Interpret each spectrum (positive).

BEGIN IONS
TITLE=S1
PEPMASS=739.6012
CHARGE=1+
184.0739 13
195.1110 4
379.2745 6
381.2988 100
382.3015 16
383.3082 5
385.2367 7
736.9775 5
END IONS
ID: Composition C42H84NaO8+; not identified further. Retention 10.6 min.

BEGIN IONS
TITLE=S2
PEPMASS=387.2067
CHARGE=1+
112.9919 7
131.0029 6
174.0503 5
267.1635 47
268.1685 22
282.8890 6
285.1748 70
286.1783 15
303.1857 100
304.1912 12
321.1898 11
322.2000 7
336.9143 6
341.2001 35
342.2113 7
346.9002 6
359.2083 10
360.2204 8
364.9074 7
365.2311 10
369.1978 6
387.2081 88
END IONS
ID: Level 4: C22H27FN2O3 | [M+H]+. Retention 8.1 min.

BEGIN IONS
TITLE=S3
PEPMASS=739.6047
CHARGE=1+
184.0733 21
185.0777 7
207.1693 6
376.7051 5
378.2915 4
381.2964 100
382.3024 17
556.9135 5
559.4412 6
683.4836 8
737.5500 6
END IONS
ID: Composition C42H84NaO8+; not identified further. Retention 10.7 min.

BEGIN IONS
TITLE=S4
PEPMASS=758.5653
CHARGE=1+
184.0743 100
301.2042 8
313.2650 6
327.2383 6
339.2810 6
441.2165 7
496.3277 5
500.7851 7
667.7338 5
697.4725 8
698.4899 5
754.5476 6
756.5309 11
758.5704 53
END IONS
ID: [M+H]+ of PC 34:2, C42H80NO8P (rule-based lipid annotation). Retention 11.4 min.

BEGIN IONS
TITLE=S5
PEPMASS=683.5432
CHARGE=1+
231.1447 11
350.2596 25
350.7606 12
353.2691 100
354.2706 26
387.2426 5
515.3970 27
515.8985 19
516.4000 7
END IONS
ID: Composition C38H76NaO8+; not identified further. Retention 9.2 min.

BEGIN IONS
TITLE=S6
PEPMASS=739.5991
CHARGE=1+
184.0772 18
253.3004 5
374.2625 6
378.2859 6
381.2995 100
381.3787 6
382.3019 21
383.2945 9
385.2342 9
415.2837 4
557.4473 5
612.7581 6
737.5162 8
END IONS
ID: Composition C42H84NaO8+; not identified further. Retention 10.6 min.

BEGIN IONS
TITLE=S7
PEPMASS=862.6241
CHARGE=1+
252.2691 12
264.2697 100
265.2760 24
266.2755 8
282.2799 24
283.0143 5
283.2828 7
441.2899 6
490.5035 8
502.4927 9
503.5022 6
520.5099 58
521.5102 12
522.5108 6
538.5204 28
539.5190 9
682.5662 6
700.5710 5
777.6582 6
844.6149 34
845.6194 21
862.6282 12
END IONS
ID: C46H87NO13, [M+H]+: Hex2Cer 18:1;O2/16:0 or an isomer (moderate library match). Double-bond positions are not determined. Belongs to dihexosylceramide. Retention 11.5 min.

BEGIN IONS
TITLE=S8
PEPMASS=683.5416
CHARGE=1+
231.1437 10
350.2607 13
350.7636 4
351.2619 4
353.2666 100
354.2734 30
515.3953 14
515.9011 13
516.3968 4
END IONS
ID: Composition C38H76NaO8+; not identified further. Retention 9.1 min.

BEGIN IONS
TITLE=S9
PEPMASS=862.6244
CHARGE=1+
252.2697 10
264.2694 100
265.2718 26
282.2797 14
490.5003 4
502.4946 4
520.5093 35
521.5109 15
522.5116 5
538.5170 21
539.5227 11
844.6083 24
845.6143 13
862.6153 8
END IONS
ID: C46H87NO13, seen as [M+H]+: Hex2Cer 18:1;O2/16:0. Double-bond positions are not determined. Retention 11.5 min.

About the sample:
Acquired on: maXis
Preparation in this study: Tooth scrapings extracted with 2:1:1 methanol-acetonitrile-water, sonicated, dried, redissolved in 80% methanol; UPLC Kinetex C18, maXis Q-TOF, positive ESI, m/z 50-2000, data-dependent MS/MS.
Method: C18 reversed-phase UPLC, maXis Q-TOF, positive ESI
Time: month 3 (visit 3)
Clinical group: chronic periodontitis
Study: Periodontitis
Keywords: periodontitis
MassIVE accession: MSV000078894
